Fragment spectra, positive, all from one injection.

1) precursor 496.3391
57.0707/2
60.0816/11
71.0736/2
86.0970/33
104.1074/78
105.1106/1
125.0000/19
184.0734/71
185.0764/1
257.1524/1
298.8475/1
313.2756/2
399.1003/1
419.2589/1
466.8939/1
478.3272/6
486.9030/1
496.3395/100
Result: Lipid: LPC 16:0 (C24H50NO7P, [M+H]+). The spectrum gives chain length, not branching or attachment site. Eluted at 624 s.
Peaks: m/z 60.0816 C3H10N+ | m/z 86.0970 C5H12N+ | m/z 104.1074 C5H14NO+ | m/z 125.0000 C2H6O4P+ | m/z 184.0734 C5H15NO4P+ | m/z 496.3395 C24H51NO7P+ precursor

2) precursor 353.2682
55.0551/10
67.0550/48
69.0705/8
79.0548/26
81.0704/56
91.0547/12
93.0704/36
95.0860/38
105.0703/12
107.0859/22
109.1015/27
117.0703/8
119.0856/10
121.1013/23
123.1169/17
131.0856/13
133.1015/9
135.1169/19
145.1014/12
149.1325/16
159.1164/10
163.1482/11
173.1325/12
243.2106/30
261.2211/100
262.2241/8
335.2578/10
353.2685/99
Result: Lipid MG 18:3 (C21H36O4, [M+H]+); chains and positions are not fixed. Eluted at 602 s.
Peaks: m/z 55.0551 C4H7+ | m/z 67.0550 C5H7+ | m/z 69.0705 C5H9+ | m/z 79.0548 C6H7+ | m/z 81.0704 C6H9+ | m/z 91.0547 C7H7+ | m/z 93.0704 C7H9+ | m/z 95.0860 C7H11+ | m/z 105.0703 C8H9+ | m/z 107.0859 C8H11+ | m/z 109.1015 C8H13+ | m/z 117.0703 C9H9+ | m/z 119.0856 C9H11+ | m/z 121.1013 C9H13+ | m/z 123.1169 C9H15+ | m/z 131.0856 C10H11+ | m/z 133.1015 C10H13+ | m/z 135.1169 C10H15+ | m/z 145.1014 C11H13+ | m/z 149.1325 C11H17+ | m/z 159.1164 C12H15+ loss of C9H22O4 | m/z 163.1482 C12H19+ loss of C9H18O4 | m/z 173.1325 C13H17+ loss of C8H20O4 | m/z 243.2106 C18H27+ loss of C3H10O4 | m/z 261.2211 C18H29O+ loss of C3H8O3 | m/z 335.2578 C21H35O3+ loss of H2O | m/z 353.2685 C21H37O4+ precursor

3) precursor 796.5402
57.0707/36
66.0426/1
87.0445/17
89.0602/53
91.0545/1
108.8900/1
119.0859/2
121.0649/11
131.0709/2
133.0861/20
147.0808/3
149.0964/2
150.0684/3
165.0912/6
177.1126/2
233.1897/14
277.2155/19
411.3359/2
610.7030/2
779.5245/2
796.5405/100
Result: Ion C40H78NO14+, likely [M+NH4]+ of C40H74O14; structure open. Likely class: Benzene and substituted derivatives. Eluted at 635 s.
Structure candidates for C40H74O14 [M+NH4]+, most likely first: Triton X-100.13, CC(C)(C)CC(C)(C)c1ccc(OCCOCCOCCOCCOCCOCCOCCOCCOCCOCCOCCOCCOCCO)cc1 (0.48) | CCCCCCCCc1ccc(OCCOCCOCCOCCOCCOCCOCCOCCOCCOCCOCCOCCOCCO)cc1 (0.15) | not listed (0.37)
Peaks: m/z 57.0707 C4H9+ | m/z 87.0445 C4H7O2+ | m/z 89.0602 C4H9O2+ | m/z 119.0859 C9H11+ | m/z 121.0649 C8H9O+ | m/z 133.0861 C6H13O3+ | m/z 147.0808 C10H11O+ | m/z 165.0912 C10H13O2+ | m/z 233.1897 C16H25O+ | m/z 796.5405 C40H78NO14+ precursor

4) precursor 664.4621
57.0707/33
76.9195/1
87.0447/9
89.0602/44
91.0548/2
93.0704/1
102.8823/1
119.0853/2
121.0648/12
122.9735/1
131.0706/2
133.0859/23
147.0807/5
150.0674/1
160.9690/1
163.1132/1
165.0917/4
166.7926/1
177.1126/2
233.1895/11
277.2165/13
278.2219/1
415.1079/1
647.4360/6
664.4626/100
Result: Ion C34H66NO11+, likely [M+NH4]+ of C34H62O11; structure open. Eluted at 637 s.
Structure candidates for C34H62O11 [M+NH4]+, most likely first: Oxtoxynol-10, CC(C)(C)CC(C)(C)c1ccc(OCCOCCOCCOCCOCCOCCOCCOCCOCCOCCO)cc1 (0.48) | CCCCCCCCc1ccc(OCCOCCOCCOCCOCCOCCOCCOCCOCCOCCO)cc1 (0.10) | not listed (0.42)
Peaks: m/z 57.0707 C4H9+ | m/z 87.0447 C4H7O2+ | m/z 89.0602 C4H9O2+ | m/z 91.0548 C7H7+ | m/z 121.0648 C8H9O+ | m/z 133.0859 C6H13O3+ | m/z 147.0807 C10H11O+ | m/z 165.0917 C10H13O2+ | m/z 177.1126 C8H17O4+ | m/z 277.2165 C18H29O2+ | m/z 647.4360 C34H63O11+ loss of NH3 | m/z 664.4626 C34H66NO11+ precursor

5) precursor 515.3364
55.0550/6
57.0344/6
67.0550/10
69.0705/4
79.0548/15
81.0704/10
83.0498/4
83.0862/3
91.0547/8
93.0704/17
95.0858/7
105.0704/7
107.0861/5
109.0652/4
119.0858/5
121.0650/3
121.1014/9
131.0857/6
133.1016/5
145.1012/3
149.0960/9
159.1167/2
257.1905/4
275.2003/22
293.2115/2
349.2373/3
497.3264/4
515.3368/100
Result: Ion formula probably C31H47O6+. Eluted at 616 s.
Peaks: m/z 55.0550 C4H7+ | m/z 57.0344 C3H5O+ | m/z 67.0550 C5H7+ | m/z 69.0705 C5H9+ | m/z 79.0548 C6H7+ | m/z 81.0704 C6H9+ | m/z 83.0498 C5H7O+ | m/z 83.0862 C6H11+ | m/z 91.0547 C7H7+ | m/z 93.0704 C7H9+ | m/z 95.0858 C7H11+ | m/z 105.0704 C8H9+ | m/z 107.0861 C8H11+ | m/z 109.0652 C7H9O+ | m/z 119.0858 C9H11+ | m/z 121.0650 C8H9O+ | m/z 121.1014 C9H13+ | m/z 131.0857 C10H11+ | m/z 133.1016 C10H13+ | m/z 145.1012 C11H13+ | m/z 149.0960 C10H13O+ | m/z 159.1167 C12H15+ | m/z 257.1905 C18H25O+ | m/z 275.2003 C18H27O2+ | m/z 293.2115 C18H29O3+ | m/z 349.2373 C21H33O4+ loss of C10H14O2 | m/z 497.3264 C31H45O5+ loss of H2O | m/z 515.3368 C31H47O6+ precursor

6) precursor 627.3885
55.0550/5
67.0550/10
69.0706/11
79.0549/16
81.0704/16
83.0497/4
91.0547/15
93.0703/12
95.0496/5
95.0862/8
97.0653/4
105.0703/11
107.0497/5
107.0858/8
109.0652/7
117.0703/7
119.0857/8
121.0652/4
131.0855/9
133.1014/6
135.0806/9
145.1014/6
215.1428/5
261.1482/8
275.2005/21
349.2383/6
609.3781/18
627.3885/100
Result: The ion is C37H55O8+. This ion alone may not settle the call. Eluted at 587 s.
Peaks: m/z 55.0550 C4H7+ | m/z 67.0550 C5H7+ | m/z 69.0706 C5H9+ | m/z 79.0549 C6H7+ | m/z 81.0704 C6H9+ | m/z 83.0497 C5H7O+ | m/z 91.0547 C7H7+ | m/z 93.0703 C7H9+ | m/z 95.0496 C6H7O+ | m/z 95.0862 C7H11+ | m/z 97.0653 C6H9O+ | m/z 105.0703 C8H9+ | m/z 107.0497 C7H7O+ | m/z 107.0858 C8H11+ | m/z 109.0652 C7H9O+ | m/z 117.0703 C9H9+ | m/z 119.0857 C9H11+ | m/z 121.0652 C8H9O+ | m/z 131.0855 C10H11+ | m/z 133.1014 C10H13+ | m/z 135.0806 C9H11O+ | m/z 145.1014 C11H13+ | m/z 215.1428 C15H19O+ | m/z 261.1482 C16H21O3+ | m/z 275.2005 C18H27O2+ | m/z 349.2383 C21H33O4+ | m/z 609.3781 C37H53O7+ loss of H2O | m/z 627.3885 C37H55O8+ precursor

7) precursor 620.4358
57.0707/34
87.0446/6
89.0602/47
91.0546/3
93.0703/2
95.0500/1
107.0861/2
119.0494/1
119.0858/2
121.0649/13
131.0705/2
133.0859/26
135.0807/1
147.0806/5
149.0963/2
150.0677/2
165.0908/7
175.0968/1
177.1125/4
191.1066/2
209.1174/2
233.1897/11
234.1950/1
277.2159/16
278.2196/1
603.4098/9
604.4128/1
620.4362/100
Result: Ion C32H62NO10+, likely [M+NH4]+ of C32H58O10; structure open. Eluted at 637 s.
Structure candidates for C32H58O10 [M+NH4]+, most likely first: Igepal CA, CC(C)(C)CC(C)(C)c1ccc(OCCOCCOCCOCCOCCOCCOCCOCCOCCO)cc1 (0.48) | CCCCCCCCc1ccc(OCCOCCOCCOCCOCCOCCOCCOCCOCCO)cc1 (0.10) | not listed (0.42)
Peaks: m/z 57.0707 C4H9+ | m/z 87.0446 C4H7O2+ | m/z 89.0602 C4H9O2+ | m/z 91.0546 C7H7+ | m/z 93.0703 C7H9+ | m/z 119.0858 C9H11+ | m/z 121.0649 C8H9O+ | m/z 131.0705 C6H11O3+ | m/z 133.0859 C6H13O3+ | m/z 147.0806 C10H11O+ | m/z 165.0908 C10H13O2+ | m/z 177.1125 C8H17O4+ | m/z 209.1174 C12H17O3+ | m/z 233.1897 C16H25O+ | m/z 277.2159 C18H29O2+ | m/z 603.4098 C32H59O10+ loss of NH3 | m/z 620.4362 C32H62NO10+ precursor

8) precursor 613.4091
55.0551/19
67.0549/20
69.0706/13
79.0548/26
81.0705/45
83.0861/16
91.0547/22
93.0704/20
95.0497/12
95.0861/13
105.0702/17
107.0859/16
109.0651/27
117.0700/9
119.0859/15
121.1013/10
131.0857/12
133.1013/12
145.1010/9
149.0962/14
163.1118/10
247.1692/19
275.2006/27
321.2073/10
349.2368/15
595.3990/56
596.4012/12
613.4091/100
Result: Ion formula probably C37H57O7+. This ion alone may not settle the call. Eluted at 608 s.
Peaks: m/z 55.0551 C4H7+ | m/z 67.0549 C5H7+ | m/z 69.0706 C5H9+ | m/z 79.0548 C6H7+ | m/z 81.0705 C6H9+ | m/z 83.0861 C6H11+ | m/z 91.0547 C7H7+ | m/z 93.0704 C7H9+ | m/z 95.0497 C6H7O+ | m/z 95.0861 C7H11+ | m/z 105.0702 C8H9+ | m/z 107.0859 C8H11+ | m/z 109.0651 C7H9O+ | m/z 117.0700 C9H9+ | m/z 119.0859 C9H11+ | m/z 121.1013 C9H13+ | m/z 131.0857 C10H11+ | m/z 133.1013 C10H13+ | m/z 145.1010 C11H13+ | m/z 149.0962 C10H13O+ | m/z 163.1118 C11H15O+ | m/z 247.1692 C16H23O2+ | m/z 275.2006 C18H27O2+ | m/z 321.2073 C19H29O4+ | m/z 595.3990 C37H55O6+ loss of H2O | m/z 613.4091 C37H57O7+ precursor

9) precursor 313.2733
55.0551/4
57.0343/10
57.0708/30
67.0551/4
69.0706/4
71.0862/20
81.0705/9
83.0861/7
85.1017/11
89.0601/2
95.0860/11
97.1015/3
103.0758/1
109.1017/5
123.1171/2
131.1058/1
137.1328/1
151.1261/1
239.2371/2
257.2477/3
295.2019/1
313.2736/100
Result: Lipid MG 16:0 (C19H38O4, [M+H-H2O]+); chains and positions are not fixed. Eluted at 600 s.
Peaks: m/z 55.0551 C4H7+ | m/z 57.0343 C3H5O+ | m/z 57.0708 C4H9+ | m/z 67.0551 C5H7+ | m/z 69.0706 C5H9+ | m/z 71.0862 C5H11+ | m/z 81.0705 C6H9+ | m/z 83.0861 C6H11+ | m/z 85.1017 C6H13+ | m/z 95.0860 C7H11+ | m/z 97.1015 C7H13+ | m/z 109.1017 C8H13+ | m/z 123.1171 C9H15+ loss of C10H22O3 | m/z 239.2371 C16H31O+ loss of C3H6O2 | m/z 257.2477 C16H33O2+ loss of C3H4O | m/z 313.2736 C19H37O3+ precursor

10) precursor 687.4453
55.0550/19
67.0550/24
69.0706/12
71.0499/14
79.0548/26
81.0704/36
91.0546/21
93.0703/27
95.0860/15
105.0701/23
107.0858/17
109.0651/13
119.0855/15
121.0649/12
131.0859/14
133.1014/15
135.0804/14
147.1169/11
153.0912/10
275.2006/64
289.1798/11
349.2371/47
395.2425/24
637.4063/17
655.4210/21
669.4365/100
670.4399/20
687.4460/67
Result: Ion formula probably C40H63O9+. Eluted at 618 s.
Peaks: m/z 55.0550 C4H7+ | m/z 67.0550 C5H7+ | m/z 69.0706 C5H9+ | m/z 71.0499 C4H7O+ | m/z 79.0548 C6H7+ | m/z 81.0704 C6H9+ | m/z 91.0546 C7H7+ | m/z 93.0703 C7H9+ | m/z 95.0860 C7H11+ | m/z 105.0701 C8H9+ | m/z 107.0858 C8H11+ | m/z 109.0651 C7H9O+ | m/z 119.0855 C9H11+ | m/z 121.0649 C8H9O+ | m/z 131.0859 C10H11+ | m/z 133.1014 C10H13+ | m/z 135.0804 C9H11O+ | m/z 147.1169 C11H15+ | m/z 153.0912 C9H13O2+ | m/z 275.2006 C18H27O2+ | m/z 289.1798 C18H25O3+ | m/z 349.2371 C21H33O4+ | m/z 395.2425 C22H35O6+ | m/z 655.4210 C39H59O8+ loss of CH4O | m/z 669.4365 C40H61O8+ loss of H2O | m/z 687.4460 C40H63O9+ precursor

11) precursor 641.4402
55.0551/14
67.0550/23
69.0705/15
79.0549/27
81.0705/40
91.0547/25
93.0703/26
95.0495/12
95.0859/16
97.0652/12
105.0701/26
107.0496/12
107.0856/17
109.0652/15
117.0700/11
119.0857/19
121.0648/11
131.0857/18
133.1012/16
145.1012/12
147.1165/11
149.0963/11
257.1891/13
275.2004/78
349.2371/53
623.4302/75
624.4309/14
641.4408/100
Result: Ion formula probably C39H61O7+. Eluted at 651 s.
Peaks: m/z 55.0551 C4H7+ | m/z 67.0550 C5H7+ | m/z 69.0705 C5H9+ | m/z 79.0549 C6H7+ | m/z 81.0705 C6H9+ | m/z 91.0547 C7H7+ | m/z 93.0703 C7H9+ | m/z 95.0495 C6H7O+ | m/z 95.0859 C7H11+ | m/z 97.0652 C6H9O+ | m/z 105.0701 C8H9+ | m/z 107.0496 C7H7O+ | m/z 107.0856 C8H11+ | m/z 109.0652 C7H9O+ | m/z 117.0700 C9H9+ | m/z 119.0857 C9H11+ | m/z 121.0648 C8H9O+ | m/z 131.0857 C10H11+ | m/z 133.1012 C10H13+ | m/z 145.1012 C11H13+ | m/z 147.1165 C11H15+ | m/z 149.0963 C10H13O+ | m/z 275.2004 C18H27O2+ | m/z 349.2371 C21H33O4+ | m/z 623.4302 C39H59O6+ loss of H2O | m/z 641.4408 C39H61O7+ precursor

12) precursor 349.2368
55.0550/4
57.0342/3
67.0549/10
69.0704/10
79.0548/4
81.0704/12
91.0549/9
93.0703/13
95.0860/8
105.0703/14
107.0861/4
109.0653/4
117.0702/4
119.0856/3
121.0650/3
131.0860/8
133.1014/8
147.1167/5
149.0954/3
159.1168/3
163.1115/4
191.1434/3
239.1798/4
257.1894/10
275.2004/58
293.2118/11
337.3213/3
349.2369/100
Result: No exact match. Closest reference: FA 18:2;O3 ([M+H-2H2O]+ 293.2111), shifted by +56.0262 (+C3H4O). Ion formula C21H33O4+. The link is tentative. Eluted at 642 s.
Peaks: m/z 55.0550 C4H7+ | m/z 67.0549 C5H7+ | m/z 69.0704 C5H9+ | m/z 79.0548 C6H7+ | m/z 81.0704 C6H9+ | m/z 91.0549 C7H7+ | m/z 93.0703 C7H9+ | m/z 95.0860 C7H11+ | m/z 105.0703 C8H9+ | m/z 107.0861 C8H11+ | m/z 109.0653 C7H9O+ | m/z 117.0702 C9H9+ | m/z 119.0856 C9H11+ | m/z 121.0650 C8H9O+ | m/z 131.0860 C10H11+ | m/z 133.1014 C10H13+ | m/z 147.1167 C11H15+ | m/z 159.1168 C12H15+ loss of C9H18O4 | m/z 163.1115 C11H15O+ loss of C10H18O3 | m/z 191.1434 C13H19O+ loss of C8H14O3 | m/z 239.1798 C18H23+ loss of C3H10O4 | m/z 275.2004 C18H27O2+ loss of C3H6O2 | m/z 293.2118 C18H29O3+ loss of C3H4O | m/z 349.2369 C21H33O4+ precursor

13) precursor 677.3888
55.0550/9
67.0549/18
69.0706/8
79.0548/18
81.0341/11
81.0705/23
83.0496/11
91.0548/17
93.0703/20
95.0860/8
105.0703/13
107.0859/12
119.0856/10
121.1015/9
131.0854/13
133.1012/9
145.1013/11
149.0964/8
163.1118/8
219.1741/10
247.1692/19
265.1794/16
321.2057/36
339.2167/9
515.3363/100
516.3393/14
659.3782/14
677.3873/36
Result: Ion formula probably C37H57O11+. Eluted at 604 s.
Peaks: m/z 55.0550 C4H7+ | m/z 67.0549 C5H7+ | m/z 69.0706 C5H9+ | m/z 79.0548 C6H7+ | m/z 81.0341 C5H5O+ | m/z 81.0705 C6H9+ | m/z 83.0496 C5H7O+ | m/z 91.0548 C7H7+ | m/z 93.0703 C7H9+ | m/z 95.0860 C7H11+ | m/z 105.0703 C8H9+ | m/z 107.0859 C8H11+ | m/z 119.0856 C9H11+ | m/z 121.1015 C9H13+ | m/z 131.0854 C10H11+ | m/z 133.1012 C10H13+ | m/z 145.1013 C11H13+ | m/z 149.0964 C10H13O+ | m/z 163.1118 C11H15O+ | m/z 219.1741 C15H23O+ | m/z 247.1692 C16H23O2+ | m/z 321.2057 C19H29O4+ | m/z 339.2167 C19H31O5+ | m/z 515.3363 C31H47O6+ loss of C6H10O5 | m/z 659.3782 C37H55O10+ loss of H2O | m/z 677.3873 C37H57O11+ precursor

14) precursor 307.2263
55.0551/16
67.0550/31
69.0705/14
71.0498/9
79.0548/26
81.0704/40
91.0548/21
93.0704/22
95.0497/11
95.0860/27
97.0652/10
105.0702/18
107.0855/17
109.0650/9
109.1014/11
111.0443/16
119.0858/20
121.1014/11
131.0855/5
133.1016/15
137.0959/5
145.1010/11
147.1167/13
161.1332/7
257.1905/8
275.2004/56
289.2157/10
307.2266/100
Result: The ion is C19H31O3+. Eluted at 618 s.
Structure candidates for C19H30O3 [M+H]+, most likely first: CCC=CCC1C(=O)C=CC1CCCCCCCC(=O)OC (0.10) | not listed (0.90)
Peaks: m/z 55.0551 C4H7+ | m/z 67.0550 C5H7+ | m/z 69.0705 C5H9+ | m/z 71.0498 C4H7O+ | m/z 79.0548 C6H7+ | m/z 81.0704 C6H9+ | m/z 91.0548 C7H7+ | m/z 93.0704 C7H9+ | m/z 95.0497 C6H7O+ | m/z 95.0860 C7H11+ | m/z 97.0652 C6H9O+ | m/z 105.0702 C8H9+ | m/z 107.0855 C8H11+ | m/z 109.0650 C7H9O+ loss of C12H22O2 | m/z 109.1014 C8H13+ loss of C11H18O3 | m/z 111.0443 C6H7O2+ loss of C13H24O | m/z 119.0858 C9H11+ loss of C10H20O3 | m/z 121.1014 C9H13+ loss of C10H18O3 | m/z 131.0855 C10H11+ loss of C9H20O3 | m/z 133.1016 C10H13+ loss of C9H18O3 | m/z 137.0959 C9H13O+ loss of C10H18O2 | m/z 145.1010 C11H13+ loss of C8H18O3 | m/z 147.1167 C11H15+ loss of C8H16O3 | m/z 161.1332 C12H17+ loss of C7H14O3 | m/z 257.1905 C18H25O+ loss of CH6O2 | m/z 275.2004 C18H27O2+ loss of CH4O | m/z 307.2266 C19H31O3+ precursor

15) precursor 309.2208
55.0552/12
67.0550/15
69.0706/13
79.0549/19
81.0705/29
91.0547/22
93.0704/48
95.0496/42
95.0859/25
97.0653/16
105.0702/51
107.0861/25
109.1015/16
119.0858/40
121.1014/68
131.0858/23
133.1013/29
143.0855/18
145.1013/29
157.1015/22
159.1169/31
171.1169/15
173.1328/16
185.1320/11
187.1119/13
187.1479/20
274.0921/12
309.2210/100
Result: The ion is C22H29O+. Eluted at 612 s.
Peaks: m/z 55.0552 C4H7+ | m/z 67.0550 C5H7+ | m/z 69.0706 C5H9+ | m/z 79.0549 C6H7+ | m/z 81.0705 C6H9+ | m/z 91.0547 C7H7+ | m/z 93.0704 C7H9+ | m/z 95.0496 C6H7O+ | m/z 95.0859 C7H11+ | m/z 97.0653 C6H9O+ | m/z 105.0702 C8H9+ | m/z 107.0861 C8H11+ | m/z 109.1015 C8H13+ | m/z 119.0858 C9H11+ loss of C13H18O | m/z 121.1014 C9H13+ loss of C13H16O | m/z 131.0858 C10H11+ loss of C12H18O | m/z 133.1013 C10H13+ loss of C12H16O | m/z 143.0855 C11H11+ loss of C11H18O | m/z 145.1013 C11H13+ loss of C11H16O | m/z 157.1015 C12H13+ loss of C10H16O | m/z 159.1169 C12H15+ loss of C10H14O | m/z 171.1169 C13H15+ loss of C9H14O | m/z 173.1328 C13H17+ loss of C9H12O | m/z 185.1320 C14H17+ loss of C8H12O | m/z 187.1119 C13H15O+ loss of C9H14 | m/z 187.1479 C14H19+ loss of C8H10O | m/z 309.2210 C22H29O+ precursor

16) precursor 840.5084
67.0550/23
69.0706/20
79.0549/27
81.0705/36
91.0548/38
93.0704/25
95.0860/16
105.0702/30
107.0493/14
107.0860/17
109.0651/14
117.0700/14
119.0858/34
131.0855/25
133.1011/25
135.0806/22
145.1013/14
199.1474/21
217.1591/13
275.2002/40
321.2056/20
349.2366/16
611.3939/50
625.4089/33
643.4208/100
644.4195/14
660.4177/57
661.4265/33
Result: The ion is C44H74NO14+. Eluted at 625 s.
Peaks: m/z 67.0550 C5H7+ | m/z 69.0706 C5H9+ | m/z 79.0549 C6H7+ | m/z 81.0705 C6H9+ | m/z 91.0548 C7H7+ | m/z 93.0704 C7H9+ | m/z 95.0860 C7H11+ | m/z 105.0702 C8H9+ | m/z 107.0493 C7H7O+ | m/z 107.0860 C8H11+ | m/z 109.0651 C7H9O+ | m/z 117.0700 C9H9+ | m/z 119.0858 C9H11+ | m/z 131.0855 C10H11+ | m/z 133.1011 C10H13+ | m/z 135.0806 C9H11O+ | m/z 145.1013 C11H13+ | m/z 217.1591 C15H21O+ | m/z 275.2002 C18H27O2+ | m/z 643.4208 C38H59O8+ loss of C6H15NO6 | m/z 660.4177 C30H62NO14+ loss of C14H12

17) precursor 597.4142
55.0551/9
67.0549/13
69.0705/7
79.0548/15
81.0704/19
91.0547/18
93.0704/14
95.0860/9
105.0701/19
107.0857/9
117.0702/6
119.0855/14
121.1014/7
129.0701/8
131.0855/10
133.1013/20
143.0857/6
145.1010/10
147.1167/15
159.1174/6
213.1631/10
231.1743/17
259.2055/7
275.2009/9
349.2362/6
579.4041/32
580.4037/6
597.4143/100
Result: The ion is best explained as C37H57O6+. Eluted at 653 s.
Peaks: m/z 55.0551 C4H7+ | m/z 67.0549 C5H7+ | m/z 69.0705 C5H9+ | m/z 79.0548 C6H7+ | m/z 81.0704 C6H9+ | m/z 91.0547 C7H7+ | m/z 93.0704 C7H9+ | m/z 95.0860 C7H11+ | m/z 105.0701 C8H9+ | m/z 107.0857 C8H11+ | m/z 117.0702 C9H9+ | m/z 119.0855 C9H11+ | m/z 121.1014 C9H13+ | m/z 129.0701 C10H9+ | m/z 131.0855 C10H11+ | m/z 133.1013 C10H13+ | m/z 143.0857 C11H11+ | m/z 145.1010 C11H13+ | m/z 147.1167 C11H15+ | m/z 159.1174 C12H15+ | m/z 231.1743 C16H23O+ | m/z 259.2055 C18H27O+ | m/z 275.2009 C18H27O2+ | m/z 579.4041 C37H55O5+ loss of H2O | m/z 597.4143 C37H57O6+ precursor

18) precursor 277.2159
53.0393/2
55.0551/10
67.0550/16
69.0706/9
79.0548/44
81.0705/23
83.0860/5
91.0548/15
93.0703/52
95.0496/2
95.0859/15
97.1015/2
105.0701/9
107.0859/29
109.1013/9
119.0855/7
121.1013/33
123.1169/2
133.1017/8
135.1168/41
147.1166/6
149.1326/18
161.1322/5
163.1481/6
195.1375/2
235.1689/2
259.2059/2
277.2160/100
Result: The ion is C18H29O2+. Eluted at 591 s.
Peaks: m/z 53.0393 C4H5+ | m/z 55.0551 C4H7+ | m/z 67.0550 C5H7+ | m/z 69.0706 C5H9+ | m/z 79.0548 C6H7+ loss of C12H22O2 | m/z 81.0705 C6H9+ loss of C12H20O2 | m/z 83.0860 C6H11+ loss of C12H18O2 | m/z 91.0548 C7H7+ loss of C11H22O2 | m/z 93.0703 C7H9+ loss of C11H20O2 | m/z 95.0496 C6H7O+ loss of C12H22O | m/z 95.0859 C7H11+ loss of C11H18O2 | m/z 97.1015 C7H13+ loss of C11H16O2 | m/z 105.0701 C8H9+ loss of C10H20O2 | m/z 107.0859 C8H11+ loss of C10H18O2 | m/z 109.1013 C8H13+ loss of C10H16O2 | m/z 119.0855 C9H11+ loss of C9H18O2 | m/z 121.1013 C9H13+ loss of C9H16O2 | m/z 133.1017 C10H13+ loss of C8H16O2 | m/z 135.1168 C10H15+ loss of C8H14O2 | m/z 147.1166 C11H15+ loss of C7H14O2 | m/z 149.1326 C11H17+ loss of C7H12O2 | m/z 161.1322 C12H17+ loss of C6H12O2 | m/z 163.1481 C12H19+ loss of C6H10O2 | m/z 235.1689 C15H23O2+ loss of C3H6 | m/z 259.2059 C18H27O+ loss of H2O | m/z 277.2160 C18H29O2+ precursor

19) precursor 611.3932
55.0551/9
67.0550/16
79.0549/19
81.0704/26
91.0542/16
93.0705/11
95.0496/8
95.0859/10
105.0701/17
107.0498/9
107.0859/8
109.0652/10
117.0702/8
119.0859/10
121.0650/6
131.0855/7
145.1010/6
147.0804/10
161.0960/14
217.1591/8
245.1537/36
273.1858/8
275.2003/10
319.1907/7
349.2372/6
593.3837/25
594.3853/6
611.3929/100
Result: Ion formula probably C37H55O7+. Eluted at 637 s.
Peaks: m/z 55.0551 C4H7+ | m/z 67.0550 C5H7+ | m/z 79.0549 C6H7+ | m/z 81.0704 C6H9+ | m/z 91.0542 C7H7+ | m/z 93.0705 C7H9+ | m/z 95.0496 C6H7O+ | m/z 95.0859 C7H11+ | m/z 105.0701 C8H9+ | m/z 107.0498 C7H7O+ | m/z 107.0859 C8H11+ | m/z 109.0652 C7H9O+ | m/z 117.0702 C9H9+ | m/z 119.0859 C9H11+ | m/z 121.0650 C8H9O+ | m/z 131.0855 C10H11+ | m/z 145.1010 C11H13+ | m/z 147.0804 C10H11O+ | m/z 161.0960 C11H13O+ | m/z 217.1591 C15H21O+ | m/z 245.1537 C16H21O2+ | m/z 273.1858 C18H25O2+ | m/z 275.2003 C18H27O2+ | m/z 319.1907 C19H27O4+ | m/z 349.2372 C21H33O4+ | m/z 593.3837 C37H53O6+ loss of H2O | m/z 611.3929 C37H55O7+ precursor

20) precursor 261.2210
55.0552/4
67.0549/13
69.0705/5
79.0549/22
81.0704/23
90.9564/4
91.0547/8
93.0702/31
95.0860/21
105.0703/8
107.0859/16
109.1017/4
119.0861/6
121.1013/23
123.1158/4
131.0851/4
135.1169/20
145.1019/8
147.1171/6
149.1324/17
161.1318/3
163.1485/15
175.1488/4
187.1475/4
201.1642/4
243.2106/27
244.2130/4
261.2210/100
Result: The ion is C18H29O+. Eluted at 593 s.
Peaks: m/z 55.0552 C4H7+ | m/z 67.0549 C5H7+ loss of C13H22O | m/z 69.0705 C5H9+ loss of C13H20O | m/z 79.0549 C6H7+ loss of C12H22O | m/z 81.0704 C6H9+ loss of C12H20O | m/z 91.0547 C7H7+ loss of C11H22O | m/z 93.0702 C7H9+ loss of C11H20O | m/z 95.0860 C7H11+ loss of C11H18O | m/z 105.0703 C8H9+ loss of C10H20O | m/z 107.0859 C8H11+ loss of C10H18O | m/z 109.1017 C8H13+ loss of C10H16O | m/z 119.0861 C9H11+ loss of C9H18O | m/z 121.1013 C9H13+ loss of C9H16O | m/z 131.0851 C10H11+ loss of C8H18O | m/z 135.1169 C10H15+ loss of C8H14O | m/z 145.1019 C11H13+ loss of C7H16O | m/z 147.1171 C11H15+ loss of C7H14O | m/z 149.1324 C11H17+ loss of C7H12O | m/z 163.1485 C12H19+ loss of C6H10O | m/z 175.1488 C13H19+ loss of C5H10O | m/z 201.1642 C15H21+ loss of C3H8O | m/z 243.2106 C18H27+ loss of H2O | m/z 261.2210 C18H29O+ precursor

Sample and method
Sample metadata: run type: pooled QC
Data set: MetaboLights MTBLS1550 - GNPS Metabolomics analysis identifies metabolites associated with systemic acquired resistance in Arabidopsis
Keywords: GNPS Metabolomics MetaboLights
